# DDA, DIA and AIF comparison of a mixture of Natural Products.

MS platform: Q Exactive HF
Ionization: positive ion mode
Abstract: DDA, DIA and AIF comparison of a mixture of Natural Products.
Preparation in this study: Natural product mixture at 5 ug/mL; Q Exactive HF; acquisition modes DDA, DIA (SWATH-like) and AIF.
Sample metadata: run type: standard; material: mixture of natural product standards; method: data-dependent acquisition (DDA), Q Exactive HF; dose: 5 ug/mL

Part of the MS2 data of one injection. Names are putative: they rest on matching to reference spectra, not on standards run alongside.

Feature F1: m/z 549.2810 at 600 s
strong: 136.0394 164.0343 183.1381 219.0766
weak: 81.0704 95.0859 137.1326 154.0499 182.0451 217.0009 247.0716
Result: Level 2: Antimycin A | C28H40N2O9 | [M+H]+ | O=C1OC(C)C(NC(=O)c2cccc(NC=O)c2O)C(=O)OC(C)C(OC(=O)CC(C)C)C1CCCCCC. (Organic acids and derivatives > Carboxylic acids and derivatives).
Peak formulas, by exact mass: 81.0704: C6H9+; 95.0859: C7H11+; 136.0394: C7H6NO2+ from *c1cccc(NC=O)c1O; 137.1326: C10H17+; 154.0499: C7H8NO3+; 164.0343: C8H6NO3+ from *C(=O)c1cccc(NC=O)c1O; 182.0451: C8H8NO4+; 183.1381: C11H19O2+; 219.0766: C11H11N2O3+; 247.0716: C12H11N2O4+

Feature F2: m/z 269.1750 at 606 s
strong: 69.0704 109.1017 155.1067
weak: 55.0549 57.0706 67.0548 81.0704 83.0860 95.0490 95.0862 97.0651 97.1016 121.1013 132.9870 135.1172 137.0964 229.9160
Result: Likely formula C15H24O4 ([M+H]+, ion C15H25O4+).
Peak formulas, by exact mass: 55.0549: C4H7+; 57.0706: C4H9+; 67.0548: C5H7+; 69.0704: C5H9+; 81.0704: C6H9+; 83.0860: C6H11+; 95.0490: C6H7O+; 95.0862: C7H11+; 97.0651: C6H9O+; 97.1016: C7H13+; 109.1017: C8H13+; 121.1013: C9H13+; 135.1172: C10H15+; 137.0964: C9H13O+; 155.1067: C9H15O2+

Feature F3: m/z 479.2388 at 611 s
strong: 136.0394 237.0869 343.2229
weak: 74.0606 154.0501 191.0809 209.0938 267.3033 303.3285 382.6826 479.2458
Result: Likely formula C24H34N2O8 ([M+H]+, ion C24H35N2O8+). Likely class: Carboxylic acids and derivatives.
Peak formulas, by exact mass: 74.0606: C3H8NO+; 136.0394: C7H6NO2+; 154.0501: C7H8NO3+; 191.0809: C10H11N2O2+; 237.0869: C11H13N2O4+; 343.2229: C17H31N2O5+

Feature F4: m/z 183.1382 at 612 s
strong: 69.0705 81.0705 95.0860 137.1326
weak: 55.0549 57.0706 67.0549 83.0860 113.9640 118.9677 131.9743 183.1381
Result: The ion is C11H19O2+.
Peak formulas, by exact mass: 55.0549: C4H7+; 57.0706: C4H9+; 67.0549: C5H7+; 69.0705: C5H9+; 81.0705: C6H9+; 83.0860: C6H11+; 95.0860: C7H11+; 137.1326: C10H17+; 183.1381: precursor

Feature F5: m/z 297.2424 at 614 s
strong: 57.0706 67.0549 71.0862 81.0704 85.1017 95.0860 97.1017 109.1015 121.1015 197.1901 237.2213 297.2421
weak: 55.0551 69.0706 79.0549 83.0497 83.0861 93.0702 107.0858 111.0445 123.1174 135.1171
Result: The ion is C18H33O3+.
Peak formulas, by exact mass: 55.0551: C4H7+; 57.0706: C4H9+; 67.0549: C5H7+; 69.0706: C5H9+; 71.0862: C5H11+; 79.0549: C6H7+; 81.0704: C6H9+; 83.0497: C5H7O+; 83.0861: C6H11+; 85.1017: C6H13+; 93.0702: C7H9+; 95.0860: C7H11+; 97.1017: C7H13+; 107.0858: C8H11+; 109.1015: C8H13+; 111.0445: C6H7O2+; 121.1015: C9H13+; 123.1174: C9H15+; 135.1171: C10H15+; 197.1901: C13H25O+; 237.2213: C16H29O+; 297.2421: precursor

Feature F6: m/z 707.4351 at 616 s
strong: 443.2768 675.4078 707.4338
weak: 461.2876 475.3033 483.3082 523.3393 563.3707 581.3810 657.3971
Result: Likely formula C37H64O11 ([M+Na]+, ion C37H64NaO11+). Likely class: Fatty Acyls.
Chance of each structure for C37H64O11 [M+Na]+: 0.30 CCC1(C2OC(C3OC(CO)(OC)C(C)CC3C)CC2C)CCC(C2(C)CCC3(CC(O)C(C)C(C(C)C(OC)C(C)C(=O)O)O3)O2)O1; 0.10 CCC1(C2OC(C3OC(O)(CO)C(C)CC3C)CC2C)CCC(C2(C)CCC3(CC(O)C(C)C(C(C)C(OC)C(C)C(=O)OC)O3)O2)O1; 0.05 CCC1(C2CCC(CC)(C3OC(C4OC(O)(CO)C(C)CC4C)CC3C)O2)CCC2(CC(O)C(C)C(C(C)C(OC)C(C)C(=O)O)O2)O1; 0.05 CCC1(C2OC(C3OC(O)(CO)C(C)CC3C)CC2C)CCC(C2(C)CCC3(CC(OC)C(C)C(C(C)C(OC)C(C)C(=O)O)O3)O2)O1; 0.50 none of these
Peak formulas, by exact mass: 443.2768: C25H40NaO5+; 461.2876: C25H42NaO6+; 475.3033: C26H44NaO6+; 483.3082: C28H44NaO5+; 675.4078: C36H60NaO10+; 707.4338: precursor

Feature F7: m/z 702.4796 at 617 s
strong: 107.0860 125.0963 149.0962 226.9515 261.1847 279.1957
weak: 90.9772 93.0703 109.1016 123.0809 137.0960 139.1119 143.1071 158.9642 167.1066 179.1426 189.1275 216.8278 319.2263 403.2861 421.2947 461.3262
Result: Likely formula C37H64O11 ([M+NH4]+, ion C37H68NO11+). Likely class: Fatty Acyls.
Chance of each structure for C37H64O11 [M+NH4]+: 0.12 CCC1(C2OC(C3OC(O)(CO)C(C)CC3C)CC2C)CCC(C2(C)CCC3(CC(O)C(C)C(C(C)C(OC)C(C)C(=O)OC)O3)O2)O1; 0.04 CCC1(C2OC(C3OC(CO)(OC)C(C)CC3C)CC2C)CCC(C2(C)CCC3(CC(O)C(C)C(C(C)C(OC)C(C)C(=O)O)O3)O2)O1; 0.03 CCC1(C2CCC(CC)(C3OC(C4OC(O)(CO)C(C)CC4C)CC3C)O2)CCC2(CC(O)C(C)C(C(C)C(OC)C(C)C(=O)O)O2)O1; 0.81 none of these
Peak formulas, by exact mass: 93.0703: C7H9+; 107.0860: C8H11+; 109.1016: C8H13+; 123.0809: C8H11O+; 125.0963: C8H13O+; 137.0960: C9H13O+; 139.1119: C9H15O+; 143.1071: C8H15O2+; 149.0962: C10H13O+; 167.1066: C10H15O2+; 179.1426: C12H19O+; 189.1275: C13H17O+; 261.1847: C17H25O2+; 279.1957: C17H27O3+; 319.2263: C20H31O3+; 421.2947: C25H41O5+

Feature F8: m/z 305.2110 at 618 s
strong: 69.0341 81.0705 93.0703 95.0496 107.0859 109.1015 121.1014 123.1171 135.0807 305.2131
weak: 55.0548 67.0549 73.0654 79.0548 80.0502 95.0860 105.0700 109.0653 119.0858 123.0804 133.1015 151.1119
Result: The ion is C19H29O3+.
Peak formulas, by exact mass: 55.0548: C4H7+; 67.0549: C5H7+; 69.0341: C4H5O+; 73.0654: C4H9O+; 79.0548: C6H7+; 81.0705: C6H9+; 93.0703: C7H9+; 95.0496: C6H7O+; 95.0860: C7H11+; 105.0700: C8H9+; 107.0859: C8H11+; 109.0653: C7H9O+; 109.1015: C8H13+; 119.0858: C9H11+; 121.1014: C9H13+; 123.0804: C8H11O+; 123.1171: C9H15+; 133.1015: C10H13+; 135.0807: C9H11O+; 151.1119: C10H15O+; 305.2131: precursor
